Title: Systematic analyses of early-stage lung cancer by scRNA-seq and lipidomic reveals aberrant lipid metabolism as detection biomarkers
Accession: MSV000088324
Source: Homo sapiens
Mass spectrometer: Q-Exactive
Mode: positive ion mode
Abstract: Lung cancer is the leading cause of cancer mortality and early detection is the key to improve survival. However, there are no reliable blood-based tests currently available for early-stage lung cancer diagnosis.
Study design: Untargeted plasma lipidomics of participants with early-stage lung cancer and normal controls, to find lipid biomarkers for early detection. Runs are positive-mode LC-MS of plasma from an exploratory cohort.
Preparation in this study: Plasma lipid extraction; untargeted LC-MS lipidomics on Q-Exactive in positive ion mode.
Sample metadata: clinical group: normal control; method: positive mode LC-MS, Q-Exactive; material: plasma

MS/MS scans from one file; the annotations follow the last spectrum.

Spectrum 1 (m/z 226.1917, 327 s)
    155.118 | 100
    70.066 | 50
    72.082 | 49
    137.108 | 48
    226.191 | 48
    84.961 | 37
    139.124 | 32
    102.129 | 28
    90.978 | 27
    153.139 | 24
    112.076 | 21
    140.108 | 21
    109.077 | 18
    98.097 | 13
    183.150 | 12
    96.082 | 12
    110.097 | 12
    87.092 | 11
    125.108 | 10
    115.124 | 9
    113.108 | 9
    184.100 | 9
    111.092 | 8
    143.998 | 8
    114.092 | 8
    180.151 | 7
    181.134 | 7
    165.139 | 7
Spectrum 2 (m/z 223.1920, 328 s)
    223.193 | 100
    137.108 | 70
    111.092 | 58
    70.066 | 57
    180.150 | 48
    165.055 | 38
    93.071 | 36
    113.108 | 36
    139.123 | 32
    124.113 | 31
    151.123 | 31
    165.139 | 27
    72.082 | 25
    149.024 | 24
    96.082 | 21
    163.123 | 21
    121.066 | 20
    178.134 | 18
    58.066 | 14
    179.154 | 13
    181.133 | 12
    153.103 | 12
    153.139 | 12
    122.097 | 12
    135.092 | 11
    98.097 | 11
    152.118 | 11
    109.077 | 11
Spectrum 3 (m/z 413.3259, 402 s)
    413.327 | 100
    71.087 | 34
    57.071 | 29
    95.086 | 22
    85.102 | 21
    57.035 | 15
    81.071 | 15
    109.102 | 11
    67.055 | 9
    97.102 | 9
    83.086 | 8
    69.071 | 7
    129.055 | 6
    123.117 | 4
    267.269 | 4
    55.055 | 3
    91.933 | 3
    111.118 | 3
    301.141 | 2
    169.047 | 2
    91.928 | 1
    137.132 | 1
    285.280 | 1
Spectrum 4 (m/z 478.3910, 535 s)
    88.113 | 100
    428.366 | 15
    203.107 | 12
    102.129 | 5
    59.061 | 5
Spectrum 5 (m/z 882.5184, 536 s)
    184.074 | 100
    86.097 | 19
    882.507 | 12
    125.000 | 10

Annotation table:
1 (226.1917): Best formula C12H23N3O as [M+H]+; not identified further.
Peak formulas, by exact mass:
m/z 226.191 precursor
m/z 183.150 C10H19N2O+ (C2H5N lost)
m/z 181.134 C10H17N2O+ (C2H7N lost)
m/z 180.151 C10H18N3+ (C2H6O lost)
m/z 165.139 C10H17N2+ (C2H7NO lost)
m/z 155.118 C8H15N2O+ (C4H9N lost)
m/z 153.139 C9H17N2+ (C3H7NO lost)
m/z 140.108 C8H14NO+ (C4H10N2 lost)
m/z 139.124 C8H15N2+ (C4H9NO lost)
m/z 137.108 C8H13N2+ (C4H11NO lost)
m/z 125.108 C7H13N2+
m/z 115.124 C6H15N2+
m/z 114.092 C6H12NO+
m/z 113.108 C6H13N2+
m/z 112.076 C6H10NO+
m/z 111.092 C6H11N2+
m/z 110.097 C7H12N+
m/z 109.077 C6H9N2+
m/z 102.129 C6H16N+
m/z 98.097 C6H12N+
m/z 96.082 C6H10N+
m/z 87.092 C4H11N2+
m/z 72.082 C4H10N+
m/z 70.066 C4H8N+
2 (223.1920): Best ion formula, uncertain: C12H23N4+.
Peak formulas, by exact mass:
m/z 223.193 precursor
m/z 180.150 C10H18N3+ (C2H5N lost)
m/z 178.134 C10H16N3+ (C2H7N lost)
m/z 165.139 C10H17N2+ (C2H6N2 lost)
m/z 163.123 C10H15N2+ (C2H8N2 lost)
m/z 153.139 C9H17N2+ (C3H6N2 lost)
m/z 151.123 C9H15N2+ (C3H8N2 lost)
m/z 139.123 C8H15N2+ (C4H8N2 lost)
m/z 137.108 C8H13N2+ (C4H10N2 lost)
m/z 135.092 C8H11N2+ (C4H12N2 lost)
m/z 124.113 C8H14N+ (C4H9N3 lost)
m/z 122.097 C8H12N+
m/z 113.108 C6H13N2+
m/z 111.092 C6H11N2+
m/z 109.077 C6H9N2+
m/z 98.097 C6H12N+
m/z 96.082 C6H10N+
m/z 93.071 C7H9+
m/z 72.082 C4H10N+
m/z 70.066 C4H8N+
m/z 58.066 C3H8N+
3 (413.3259): Composition C24H45O5+; not identified further.
Peak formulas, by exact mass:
m/z 413.327 precursor
m/z 285.280 C18H37O2+
m/z 267.269 C18H35O+
m/z 137.132 C10H17+
m/z 129.055 C6H9O3+
m/z 123.117 C9H15+
m/z 111.118 C8H15+
m/z 109.102 C8H13+
m/z 97.102 C7H13+
m/z 95.086 C7H11+
m/z 85.102 C6H13+
m/z 83.086 C6H11+
m/z 81.071 C6H9+
m/z 71.087 C5H11+
m/z 69.071 C5H9+
m/z 67.055 C5H7+
m/z 57.071 C4H9+
m/z 57.035 C3H5O+
m/z 55.055 C4H7+
4 (478.3910): Composition C29H52NO4+; not identified further.
Peak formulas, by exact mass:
m/z 203.107 C13H15O2+
m/z 102.129 C6H16N+
m/z 88.113 C5H14N+
5 (882.5184): Not annotated.
